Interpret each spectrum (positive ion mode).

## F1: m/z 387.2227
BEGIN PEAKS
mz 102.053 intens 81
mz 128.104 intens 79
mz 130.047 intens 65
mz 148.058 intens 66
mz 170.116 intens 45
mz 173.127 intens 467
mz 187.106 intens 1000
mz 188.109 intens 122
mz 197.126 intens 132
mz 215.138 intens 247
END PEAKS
Ion C17H31N4O6+, likely [M+H]+ of C17H30N4O6; structure open. Confidence 0.99. Eluted at 0.6 min.
Structure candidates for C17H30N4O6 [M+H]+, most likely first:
CCC(C)C(NC(=O)C(N)CO)C(=O)N1CCCC1C(=O)NC(C)C(=O)O (in silico) (8%)
CC(C)CC(NC(=O)C(N)CO)C(=O)N1CCCC1C(=O)NC(C)C(=O)O (in silico) (7%)
CC(NC(=O)C1CCCN1C(=O)C(NC(=O)C(N)C(C)O)C(C)C)C(=O)O (in silico) (3%)
none of these (82%)
Peak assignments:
170.116 C9H16NO2+
173.127 C8H17N2O2+
187.106 C8H15N2O3+
215.138 C10H19N2O3+

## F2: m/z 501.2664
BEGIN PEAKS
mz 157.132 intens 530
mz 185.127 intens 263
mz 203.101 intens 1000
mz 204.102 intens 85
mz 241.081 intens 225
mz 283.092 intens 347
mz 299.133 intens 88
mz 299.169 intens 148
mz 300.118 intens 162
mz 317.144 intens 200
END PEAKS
Ion C21H37N6O8+, likely [M+H]+ of C21H36N6O8; structure open. Confidence 0.99. Eluted at 0.7 min.
Structure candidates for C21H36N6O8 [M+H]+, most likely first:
CC(C)CC(NC(=O)C(C)N)C(=O)NC(CC(N)=O)C(=O)N1CCCC1C(=O)NC(CO)C(=O)O (in silico) (7%)
CCC(C)C(NC(=O)C(C)N)C(=O)NC(CC(N)=O)C(=O)N1CCCC1C(=O)NC(CO)C(=O)O (in silico) (4%)
none of these (89%)
Peak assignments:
157.132 C8H17N2O+
185.127 C9H17N2O2+
283.092 C12H15N2O6+
299.133 C12H19N4O5+
300.118 C12H18N3O6+
317.144 C12H21N4O6+

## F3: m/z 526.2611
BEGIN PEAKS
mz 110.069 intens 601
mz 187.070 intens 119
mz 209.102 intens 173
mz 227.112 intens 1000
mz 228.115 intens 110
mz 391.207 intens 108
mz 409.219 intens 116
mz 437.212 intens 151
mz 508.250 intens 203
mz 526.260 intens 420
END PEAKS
Ion C22H36N7O8+, likely [M+H]+ of C22H35N7O8; structure open. Confidence 0.95. Eluted at 0.7 min.
Structure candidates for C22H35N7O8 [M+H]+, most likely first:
CCC(C)C(NC(=O)CNC(=O)C(N)CCC(=O)O)C(=O)NC(Cc1cnc[nH]1)C(=O)NC(C)C(=O)O (in silico) (14%)
CC(C)CC(NC(=O)CNC(=O)C(N)CCC(=O)O)C(=O)NC(Cc1cnc[nH]1)C(=O)NC(C)C(=O)O (8%)
none of these (78%)
Peak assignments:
187.070 C7H11N2O4+
409.219 C18H29N6O5+
437.212 C19H29N6O6+ (C3H7NO2 lost)
508.250 C22H34N7O7+ (H2O lost)
526.260 C22H36N7O8+ (precursor)

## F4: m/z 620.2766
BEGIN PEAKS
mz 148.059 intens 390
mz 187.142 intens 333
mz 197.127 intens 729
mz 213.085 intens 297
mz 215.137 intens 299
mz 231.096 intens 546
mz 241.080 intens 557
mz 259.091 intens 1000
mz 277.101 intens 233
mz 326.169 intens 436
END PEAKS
Ion C25H42N5O13+, likely [M+H]+ of C25H41N5O13; structure open. Confidence 0.99. Eluted at 0.7 min.
Peak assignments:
187.142 C9H19N2O2+
197.127 C10H17N2O2+
213.085 C9H13N2O4+
215.137 C10H19N2O3+
231.096 C9H15N2O5+
241.080 C10H13N2O5+
259.091 C10H15N2O6+
326.169 C15H24N3O5+

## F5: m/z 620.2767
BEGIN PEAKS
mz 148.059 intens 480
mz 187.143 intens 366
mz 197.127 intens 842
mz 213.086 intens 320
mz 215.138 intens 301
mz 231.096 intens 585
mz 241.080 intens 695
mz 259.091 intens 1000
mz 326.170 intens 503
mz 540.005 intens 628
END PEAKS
Ion C25H42N5O13+, likely [M+H]+ of C25H41N5O13; structure open. Confidence 0.95. Eluted at 0.8 min.
Peak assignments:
187.143 C9H19N2O2+
197.127 C10H17N2O2+
213.086 C9H13N2O4+
215.138 C10H19N2O3+
231.096 C9H15N2O5+
241.080 C10H13N2O5+
259.091 C10H15N2O6+
326.170 C15H24N3O5+

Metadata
Species: Staphylococcus aureus
Acquired on: impact
Run details: medium: CA-MHB; method: positive polarity, MS2; time: 3.0 h; strain: LAC
Dataset: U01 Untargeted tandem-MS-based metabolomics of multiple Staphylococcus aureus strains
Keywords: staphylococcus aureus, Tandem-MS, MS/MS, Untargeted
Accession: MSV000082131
